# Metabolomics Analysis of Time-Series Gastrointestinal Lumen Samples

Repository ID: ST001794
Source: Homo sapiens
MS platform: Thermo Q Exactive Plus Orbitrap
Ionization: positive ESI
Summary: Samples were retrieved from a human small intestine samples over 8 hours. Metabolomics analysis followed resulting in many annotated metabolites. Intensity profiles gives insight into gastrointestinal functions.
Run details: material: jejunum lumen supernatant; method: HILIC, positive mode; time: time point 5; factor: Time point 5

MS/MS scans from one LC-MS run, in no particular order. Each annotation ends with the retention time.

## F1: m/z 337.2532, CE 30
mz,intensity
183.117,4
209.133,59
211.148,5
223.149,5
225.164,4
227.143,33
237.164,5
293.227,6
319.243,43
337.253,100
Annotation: Tentative composition C24H33O+. Possibly formed in the source. It comes off at 6.3 min.
Peak formulas, by exact mass: 337.253 precursor; 319.243 C24H31+; 293.227 C22H29+; 237.164 C18H21+; 227.143 C16H19O+; 225.164 C17H21+; 223.149 C17H19+; 211.148 C16H19+; 209.133 C16H17+; 183.117 C14H15+

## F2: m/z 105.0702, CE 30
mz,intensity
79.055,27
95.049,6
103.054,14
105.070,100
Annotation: The ion is C8H9+. It comes off at 6.3 min.
Peak formulas, by exact mass: 105.070 precursor; 79.055 C6H7+

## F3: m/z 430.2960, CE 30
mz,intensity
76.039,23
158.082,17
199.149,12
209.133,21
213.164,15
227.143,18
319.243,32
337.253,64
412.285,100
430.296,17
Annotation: The ion is C26H40NO4+. It comes off at 6.3 min.
Peak formulas, by exact mass: 430.296 precursor; 412.285 C26H38NO3+; 337.253 C24H33O+; 319.243 C24H31+; 227.143 C16H19O+; 213.164 C16H21+; 209.133 C16H17+; 199.149 C15H19+; 158.082 C7H12NO3+; 76.039 C2H6NO2+

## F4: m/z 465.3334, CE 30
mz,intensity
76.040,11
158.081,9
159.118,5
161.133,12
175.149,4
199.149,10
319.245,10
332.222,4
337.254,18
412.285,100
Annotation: The ion is C26H45N2O5+. It comes off at 5.2 min.
Peak formulas, by exact mass: 412.285 C26H38NO3+; 337.254 C24H33O+; 332.222 C20H30NO3+; 199.149 C15H19+; 175.149 C13H19+; 161.133 C12H17+; 159.118 C12H15+; 158.081 C7H12NO3+; 76.040 C2H6NO2+
Possible structures for C26H41NO5 [M+NH4]+ (probability): 37% CC(CCC(=O)NCC(=O)O)C1CCC2C3C(O)C=C4CC(O)CCC4(C)C3CCC12C; 63% other

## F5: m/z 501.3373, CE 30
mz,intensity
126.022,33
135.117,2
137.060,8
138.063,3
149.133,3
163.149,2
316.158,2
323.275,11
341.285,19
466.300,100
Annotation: Taurolithocholic acid, CC(CCC(=O)NCCS(=O)(=O)O)C1CCC2C3CCC4CC(O)CCC4(C)C3CCC12C or a close isomer (C26H45NO5S, [M+NH4]+). It comes off at 5.8 min.
Peak formulas, by exact mass: 466.300 C26H44NO4S+; 341.285 C24H37O+; 323.275 C24H35+; 137.060 C8H9O2+; 126.022 C2H8NO3S+
Possible structures for C26H45NO5S [M+NH4]+ (probability): 37% Taurolithocholic acid, CC(CCC(=O)NCCS(=O)(=O)O)C1CCC2C3CCC4CC(O)CCC4(C)C3CCC12C; 63% other

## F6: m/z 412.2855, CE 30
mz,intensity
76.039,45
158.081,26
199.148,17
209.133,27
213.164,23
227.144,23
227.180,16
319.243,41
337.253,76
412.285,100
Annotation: The ion is C26H38NO3+. Possibly formed in the source. It comes off at 6.3 min.
Peak formulas, by exact mass: 412.285 precursor; 337.253 C24H33O+; 319.243 C24H31+; 227.180 C17H23+; 227.144 C16H19O+; 213.164 C16H21+; 209.133 C16H17+; 199.148 C15H19+; 158.081 C7H12NO3+; 76.039 C2H6NO2+

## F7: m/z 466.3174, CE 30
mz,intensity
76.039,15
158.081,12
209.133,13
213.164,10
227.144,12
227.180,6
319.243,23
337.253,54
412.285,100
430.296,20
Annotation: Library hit: glycocholic acid; C26H43NO6; [M+H]+; CC(CCC(=O)NCC(=O)O)C1CCC2C3C(O)CC4CC(O)CCC4(C)C3CC(O)C12C. It comes off at 6.3 min.
Peak formulas, by exact mass: 430.296 C26H40NO4+; 412.285 C26H38NO3+; 337.253 C24H33O+; 319.243 C24H31+; 227.180 C17H23+; 227.144 C16H19O+; 213.164 C16H21+; 209.133 C16H17+; 158.081 C7H12NO3+; 76.039 C2H6NO2+

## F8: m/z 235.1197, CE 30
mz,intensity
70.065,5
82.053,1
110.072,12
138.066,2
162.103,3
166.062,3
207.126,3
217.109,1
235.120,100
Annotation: [M+H]+, C11H14N4O2, C1(=O)C(Cc2cnc[nH]2)NC(=O)C2CCCN12, Cyclo(his-pro) [level 2]. It comes off at 6.1 min.
Peak formulas, by exact mass: 235.120 precursor; 217.109 C11H13N4O+; 166.062 C7H8N3O2+; 162.103 C9H12N3+; 138.066 C6H8N3O+; 110.072 C5H8N3+ histidine immonium; 70.065 C4H8N+ pyrrolinium (proline/pyrrolidine immonium)

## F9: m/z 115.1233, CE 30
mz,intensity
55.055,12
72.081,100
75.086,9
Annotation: The ion is C6H15N2+. It comes off at 6.1 min.
Peak formulas, by exact mass: 72.081 C4H10N+; 55.055 C4H7+

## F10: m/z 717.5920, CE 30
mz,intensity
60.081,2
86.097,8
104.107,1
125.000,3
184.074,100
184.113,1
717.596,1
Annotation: Fragments are those of a sphingomyelin. Mass fits SM 35:1;O2, C40H81N2O6P, as [M+H]+. It comes off at 5.3 min.
Peak formulas, by exact mass: 717.596 precursor; 184.074 C5H15NO4P+; 86.097 C5H12N+

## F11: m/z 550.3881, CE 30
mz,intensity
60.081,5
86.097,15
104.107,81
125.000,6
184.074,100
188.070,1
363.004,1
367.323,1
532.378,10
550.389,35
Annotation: lysophosphatidylcholine; LPC 20:1; C28H56NO7P; [M+H]+. The chain is known only by its carbons and double bonds. It comes off at 5.5 min.
Peak formulas, by exact mass: 550.389 precursor; 532.378 C28H55NO6P+; 184.074 C5H15NO4P+; 125.000 C2H6O4P+; 104.107 C5H14NO+; 86.097 C5H12N+; 60.081 C3H10N+

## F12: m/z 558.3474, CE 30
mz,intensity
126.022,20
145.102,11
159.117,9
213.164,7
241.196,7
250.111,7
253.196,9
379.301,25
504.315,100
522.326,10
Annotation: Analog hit: a known compound | CC(CCCNCCS(=O)(=O)O)C1CCC2C3C(O)CC4CC(O)CCC4(C)C3CC(O)C12C | [M+H]+ | delta +56.0262 | +C3H4O. (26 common, 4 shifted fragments) So [M+H]+ of C29H51NO7S. The formula is firmer than the structure. It comes off at 5.7 min.
Peak formulas, by exact mass: 522.326 C29H48NO5S+; 504.315 C29H46NO4S+; 379.301 C27H39O+; 253.196 C19H25+; 250.111 C10H20NO4S+; 213.164 C16H21+; 159.117 C12H15+; 145.102 C11H13+; 126.022 C2H8NO3S+

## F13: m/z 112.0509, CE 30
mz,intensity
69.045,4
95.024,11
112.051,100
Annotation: C4H6N3O+; most likely C4H5N3O as [M+H]+. No structure assigned. It comes off at 5.3 min.
Peak formulas, by exact mass: 112.051 precursor; 95.024 C4H3N2O+; 69.045 C3H5N2+
Possible structures for C4H5N3O [M+H]+ (probability): 26% Cytosine, N=c1ccnc(O)[nH]1; 3% 4-methanimidoyl-1,3-dihydroimidazol-2-one, N=Cc1c[nH]c(=O)[nH]1; 71% other

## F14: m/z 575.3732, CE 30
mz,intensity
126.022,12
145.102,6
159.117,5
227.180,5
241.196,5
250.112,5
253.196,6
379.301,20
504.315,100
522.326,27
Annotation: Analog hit: trihydroxycholestanoic acid | CC(CCCC(C)C1CCC2C3C(O)CC4CC(O)CCC4(C)C3CC(O)C12C)C(=O)O | [M+NH4]+ | delta +107.0041 | +C2H5NO2S. 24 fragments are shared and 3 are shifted. So [M+NH4]+ of C29H51NO7S. Most simply taurine added as an amide, position undetermined. Treat the relationship as a lead only. It comes off at 5.6 min.
Peak formulas, by exact mass: 522.326 C29H48NO5S+; 504.315 C29H46NO4S+; 253.196 C19H25+; 241.196 C18H25+; 227.180 C17H23+; 159.117 C12H15+; 145.102 C11H13+

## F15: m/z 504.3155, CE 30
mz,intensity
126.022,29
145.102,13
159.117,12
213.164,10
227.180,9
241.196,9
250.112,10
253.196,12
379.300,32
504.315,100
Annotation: The ion is C29H46NO4S+. This ion alone may not settle the call. It comes off at 5.7 min.
Peak formulas, by exact mass: 504.315 precursor; 379.300 C27H39O+; 253.196 C19H25+; 250.112 C10H20NO4S+; 241.196 C18H25+; 227.180 C17H23+; 213.164 C16H21+; 159.117 C12H15+; 145.102 C11H13+; 126.022 C2H8NO3S+

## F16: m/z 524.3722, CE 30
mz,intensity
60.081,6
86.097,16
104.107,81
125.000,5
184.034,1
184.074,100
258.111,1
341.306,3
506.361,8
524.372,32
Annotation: Lipid: LPC 18:0 (C26H54NO7P, [M+H]+). The spectrum gives chain length, not branching or attachment site. It comes off at 5.5 min.
Peak formulas, by exact mass: 524.372 precursor; 506.361 C26H53NO6P+; 184.074 C5H15NO4P+; 125.000 C2H6O4P+; 104.107 C5H14NO+; 86.097 C5H12N+; 60.081 C3H10N+

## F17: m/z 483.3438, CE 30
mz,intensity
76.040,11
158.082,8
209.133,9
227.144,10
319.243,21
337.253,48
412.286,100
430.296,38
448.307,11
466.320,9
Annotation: C26H43NO6, [M+NH4]+: glycocholic acid or an isomer (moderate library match). CC(CCC(=O)NCC(=O)O)C1CCC2C3C(O)CC4CC(O)CCC4(C)C3CC(O)C12C. It comes off at 6.3 min.
Peak formulas, by exact mass: 412.286 C26H38NO3+; 337.253 C24H33O+; 319.243 C24H31+; 227.144 C16H19O+; 209.133 C16H17+; 158.082 C7H12NO3+; 76.040 C2H6NO2+

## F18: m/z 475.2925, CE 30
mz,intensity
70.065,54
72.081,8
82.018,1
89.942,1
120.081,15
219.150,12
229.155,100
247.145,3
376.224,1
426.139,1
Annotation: The ion is C25H39N4O5+. Likely class: Polypeptides. It comes off at 5.8 min.
Peak formulas, by exact mass: 229.155 C11H21N2O3+; 219.150 C13H19N2O+; 120.081 C8H10N+; 72.081 C4H10N+; 70.065 C4H8N+

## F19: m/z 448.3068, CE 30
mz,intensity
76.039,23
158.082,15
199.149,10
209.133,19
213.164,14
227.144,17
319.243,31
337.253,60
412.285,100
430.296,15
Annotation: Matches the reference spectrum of glycocholic acid. Formula C26H43NO6, ion [M+H-H2O]+, structure CC(CCC(=O)NCC(=O)O)C1CCC2C3C(O)CC4CC(O)CCC4(C)C3CC(O)C12C. Regioisomers cannot be ruled out by MS2. It comes off at 6.3 min.
Peak formulas, by exact mass: 430.296 C26H40NO4+; 412.285 C26H38NO3+; 337.253 C24H33O+; 319.243 C24H31+; 227.144 C16H19O+; 213.164 C16H21+; 209.133 C16H17+; 199.149 C15H19+; 158.082 C7H12NO3+; 76.039 C2H6NO2+

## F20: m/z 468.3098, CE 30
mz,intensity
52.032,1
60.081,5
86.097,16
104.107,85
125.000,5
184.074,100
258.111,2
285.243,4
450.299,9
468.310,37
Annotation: LPC 14:0, C22H46NO7P, [M+H]+; lysophosphatidylcholine by its class-specific fragments. Branching and the place of the chain on the backbone are not determined. It comes off at 5.7 min.
Peak formulas, by exact mass: 468.310 precursor; 450.299 C22H45NO6P+; 285.243 C17H33O3+; 184.074 C5H15NO4P+; 125.000 C2H6O4P+; 104.107 C5H14NO+; 86.097 C5H12N+; 60.081 C3H10N+

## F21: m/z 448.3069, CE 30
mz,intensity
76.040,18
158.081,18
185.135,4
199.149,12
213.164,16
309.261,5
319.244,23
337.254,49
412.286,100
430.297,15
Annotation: The ion is C26H42NO5+. It comes off at 5.6 min.
Peak formulas, by exact mass: 430.297 C26H40NO4+; 412.286 C26H38NO3+; 337.254 C24H33O+; 213.164 C16H21+; 199.149 C15H19+; 158.081 C7H12NO3+; 76.040 C2H6NO2+

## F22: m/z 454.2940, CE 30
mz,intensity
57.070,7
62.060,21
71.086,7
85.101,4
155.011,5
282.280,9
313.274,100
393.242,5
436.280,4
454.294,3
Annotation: [M+H]+ of LPE 16:0, C21H44NO7P (rule-based lipid annotation). It comes off at 5.9 min.
Peak formulas, by exact mass: 454.294 precursor; 393.242 C19H38O6P+; 313.274 C19H37O3+; 282.280 C18H36NO+; 155.011 C3H8O5P+; 71.086 C5H11+; 62.060 C2H8NO+; 57.070 C4H9+

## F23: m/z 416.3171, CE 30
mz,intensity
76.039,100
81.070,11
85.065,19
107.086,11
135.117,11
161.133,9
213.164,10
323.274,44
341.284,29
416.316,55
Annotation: The ion is C26H42NO3+. It comes off at 5.3 min.
Peak formulas, by exact mass: 416.316 precursor; 341.284 C24H37O+; 323.274 C24H35+; 213.164 C16H21+; 161.133 C12H17+; 135.117 C10H15+; 107.086 C8H11+; 85.065 C5H9O+; 81.070 C6H9+; 76.039 C2H6NO2+

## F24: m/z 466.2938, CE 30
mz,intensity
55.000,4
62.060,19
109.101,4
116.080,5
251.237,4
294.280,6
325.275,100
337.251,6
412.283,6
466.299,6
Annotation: Fragments are those of a lysophosphatidylethanolamine. Mass fits LPE 17:1, C22H44NO7P, as [M+H]+. It comes off at 5.9 min.
Peak formulas, by exact mass: 466.299 precursor; 412.283 C19H43NO6P+; 337.251 C17H38O4P+; 325.275 C20H37O3+; 294.280 C19H36NO+; 251.237 C17H31O+; 109.101 C8H13+; 62.060 C2H8NO+

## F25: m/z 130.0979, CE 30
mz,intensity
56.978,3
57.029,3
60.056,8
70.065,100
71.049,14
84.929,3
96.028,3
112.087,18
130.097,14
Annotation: C5H12N3O+; most likely C5H11N3O as [M+H]+. No structure assigned. It comes off at 5.9 min.
Peak formulas, by exact mass: 130.097 precursor; 112.087 C5H10N3+; 71.049 C4H7O+; 70.065 C4H8N+
Possible structures for C5H11N3O [M+H]+ (probability): 24% 4-guanidinobutanal, N=C(N)NCCCC=O; 15% 2-hydroxypyrrolidine-1-carboximidamide, N=C(N)N1CCCC1O; 61% other

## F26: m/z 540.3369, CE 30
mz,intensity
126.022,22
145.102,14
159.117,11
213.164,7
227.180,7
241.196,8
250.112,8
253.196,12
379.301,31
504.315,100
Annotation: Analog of Tauro-Obeticholic acid (CCC1C(O)C2C3CCC(C(C)CCC(=O)NCCS(=O)(=O)O)C3(C)CCC2C2(C)CCC(O)CC12); mass difference +12.0000, +C. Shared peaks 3, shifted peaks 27. Ion C29H50NO6S+, neutral C29H49NO6S. Treat the relationship as a lead only. It comes off at 5.6 min.
Peak formulas, by exact mass: 504.315 C29H46NO4S+; 379.301 C27H39O+; 241.196 C18H25+; 213.164 C16H21+; 159.117 C12H15+; 145.102 C11H13+; 126.022 C2H8NO3S+

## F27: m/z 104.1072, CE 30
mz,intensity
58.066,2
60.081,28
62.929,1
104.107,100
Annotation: The ion is C5H14NO+. Possibly formed in the source. It comes off at 5.4 min.
Peak formulas, by exact mass: 104.107 precursor; 60.081 C3H10N+; 58.066 C3H8N+
